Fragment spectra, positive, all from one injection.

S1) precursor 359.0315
315.0052:39[C16H8ClO5+] 316.0110:20 317.0046:15 318.0107:4 331.0359:6[C17H12ClO5+] 342.9996:4 344.0081:100[C17H9ClO6+•] 345.0111:19 346.0058:31 359.0319:71[precursor]
What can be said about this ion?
C18H12ClO6+; most likely C18H11ClO6 as [M+H]+. No structure assigned. Likely class: Benzopyrans. Retention 4.8 min.

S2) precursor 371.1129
257.0466:3 273.0397:3 285.0397:100[C15H9O6+] 286.0425:19 287.0479:3 311.0550:45[C17H11O6+] 312.0588:8 313.0693:4 353.1034:16 354.1060:4
Which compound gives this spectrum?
C20H19O7+; most likely C20H18O7 as [M+H]+. No structure assigned. Retention 5.4 min.
Candidates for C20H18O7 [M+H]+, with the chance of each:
  Norsolorinic acid, CCCCCC(=O)c1c(O)cc2c(c1O)C(=O)c1c(O)cc(O)cc1C2=O, p=22%
  5'-epi-averufanin, CC1CCCC(c2c(O)cc3c(c2O)C(=O)c2c(O)cc(O)cc2C3=O)O1, p=22%
  CC(O)CCC1COc2cc3c(c(O)c21)C(=O)c1c(O)cc(O)cc1C3=O, p=4%
  other, p=52%

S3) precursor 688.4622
123.0411:1 478.2272:3[C20H33N5NaO7+] 479.2274:1 500.3820:1 546.3878:2 571.4196:2 617.4238:12 618.4287:4 619.4261:1 688.4620:100[precursor]
Which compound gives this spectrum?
C35H63N5NaO7+; most likely C35H63N5O7 as [M+Na]+. No structure assigned. Retention 5.6 min.
Candidates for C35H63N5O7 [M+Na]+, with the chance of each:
  CCCCCCCC(C)CC(C)C1OC(=O)C(C)NC(=O)C(C)NC(=O)C(CC(C)C)NC(=O)C(C(C)C)NC(=O)CNC(=O)C1C (in silico), p=14%
  CC(C)CCCCC(C)(C)CCCC1CC(=O)NCC(=O)NC(C(C)C)C(=O)NC(CC(C)C)C(=O)NC(C)C(=O)NC(C)C(=O)O1, p=8%
  other, p=78%

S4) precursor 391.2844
122.0957:6 123.0777:5 149.0231:100[C8H5O3+] 150.0250:9 167.0330:6[C8H7O4+] 223.0948:7 335.1907:6 389.2288:8 389.2638:5 389.3018:11
What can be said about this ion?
C24H39O4+; most likely C24H38O4 as [M+H]+. No structure assigned. Retention 6.8 min.
Candidates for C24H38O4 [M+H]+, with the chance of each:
  Dioctyl Phthalate, CCCCCCCCOC(=O)c1ccccc1C(=O)OCCCCCCCC, p=7%
  CCCCCCC(C)OC(=O)c1ccccc1C(=O)OC(C)CCCCCC, p=4%
  other, p=89%

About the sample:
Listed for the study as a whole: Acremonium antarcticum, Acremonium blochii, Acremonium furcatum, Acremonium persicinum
Instrument: impact HD
Preparation in this study: Fungi grown on Cheerios-based medium, extracted, analysed by LC-MS/MS on a Bruker impact HD QTOF.
Study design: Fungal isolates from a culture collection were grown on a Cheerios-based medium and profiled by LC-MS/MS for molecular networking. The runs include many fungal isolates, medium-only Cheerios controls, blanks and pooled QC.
Method: LC-MS/MS, Bruker impact HD
Medium: Cheerios-based medium
Study: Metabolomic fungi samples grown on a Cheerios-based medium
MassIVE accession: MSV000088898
